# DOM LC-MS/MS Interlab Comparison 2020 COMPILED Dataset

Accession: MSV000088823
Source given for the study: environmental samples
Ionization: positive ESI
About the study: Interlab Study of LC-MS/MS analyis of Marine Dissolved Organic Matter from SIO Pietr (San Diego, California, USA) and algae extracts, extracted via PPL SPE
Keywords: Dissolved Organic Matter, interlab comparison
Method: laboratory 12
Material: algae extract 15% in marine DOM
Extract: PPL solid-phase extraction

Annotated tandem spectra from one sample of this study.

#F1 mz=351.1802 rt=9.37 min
* 81.0706 -> 852 C6H9+
* 93.0705 -> 701 C7H9+
* 95.0861 -> 855 C7H11+
* 107.0861 -> 809 C8H11+
* 109.0652 -> 777 C7H9O+
* 109.1015 -> 758 C8H13+
* 119.0857 -> 775 C9H11+
* 121.1014 -> 846
* 123.0807 -> 983
* 133.1013 -> 791
* 137.0962 -> 669 C9H13O+
* 159.1169 -> 746 C12H15+
* 273.1483 -> 758
* 351.1794 -> 1000 C19H27O6+ precursor
ID: Composition C19H27O6+; not identified further. Estimated probability 1.00.

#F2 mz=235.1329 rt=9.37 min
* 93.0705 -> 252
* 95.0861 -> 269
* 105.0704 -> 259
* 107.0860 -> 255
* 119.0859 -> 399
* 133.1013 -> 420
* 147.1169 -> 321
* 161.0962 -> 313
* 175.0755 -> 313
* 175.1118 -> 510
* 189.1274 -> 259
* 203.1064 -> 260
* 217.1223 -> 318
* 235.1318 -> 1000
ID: Not annotated.

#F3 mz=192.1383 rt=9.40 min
* 91.0548 -> 47 C7H7+
* 100.0762 -> 69 C5H10NO+ (loss of C7H8)
* 105.0704 -> 43 C8H9+ (loss of C4H9NO)
* 109.0652 -> 48 C7H9O+ (loss of C5H9N)
* 119.0494 -> 1000 C8H7O+ (loss of C4H11N)
* 119.0857 -> 45 C9H11+ (loss of C3H7NO)
* 120.0527 -> 66
* 133.1012 -> 73
* 147.1169 -> 59 C11H15+ (loss of CH3NO)
* 175.1118 -> 41 C12H15O+ (loss of NH3)
* 192.1382 -> 800 C12H18NO+ precursor
ID: Composition C12H18NO+; not identified further. Estimated probability 1.00.

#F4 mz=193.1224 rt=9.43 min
* 72.0453 -> 43
* 91.0547 -> 59 C7H7+
* 95.0497 -> 45 C6H7O+ (loss of C6H10O)
* 100.0763 -> 73
* 105.0705 -> 48 C8H9+ (loss of C4H8O2)
* 109.0651 -> 71 C7H9O+ (loss of C5H8O)
* 119.0494 -> 1000 C8H7O+ (loss of C4H10O)
* 119.0857 -> 57 C9H11+ (loss of C3H6O2)
* 120.0527 -> 204
* 133.1013 -> 85
* 147.1169 -> 64 C11H15+ (loss of CH2O2)
* 175.1118 -> 58 C12H15O+ (loss of H2O)
* 193.1223 -> 125 C12H17O2+ precursor
ID: Composition C12H17O2+; not identified further. Estimated probability 1.00.

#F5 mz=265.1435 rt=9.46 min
* 81.0706 -> 341 C6H9+
* 95.0861 -> 267 C7H11+
* 121.1014 -> 230
* 123.0806 -> 232
* 145.1013 -> 263 C11H13+
* 149.0598 -> 582 C9H9O2+
* 149.0961 -> 244 C10H13O+
* 159.1168 -> 235 C12H15+
* 187.1118 -> 311 C13H15O+ (loss of C2H6O3)
* 191.1065 -> 287 C12H15O2+ (loss of C3H6O2)
* 205.1222 -> 827 C13H17O2+ (loss of C2H4O2)
* 233.1171 -> 959 C14H17O3+ (loss of CH4O)
* 247.1693 -> 234
* 265.1430 -> 1000 C15H21O4+ precursor
ID: Composition C15H21O4+; not identified further. Estimated probability 1.00.
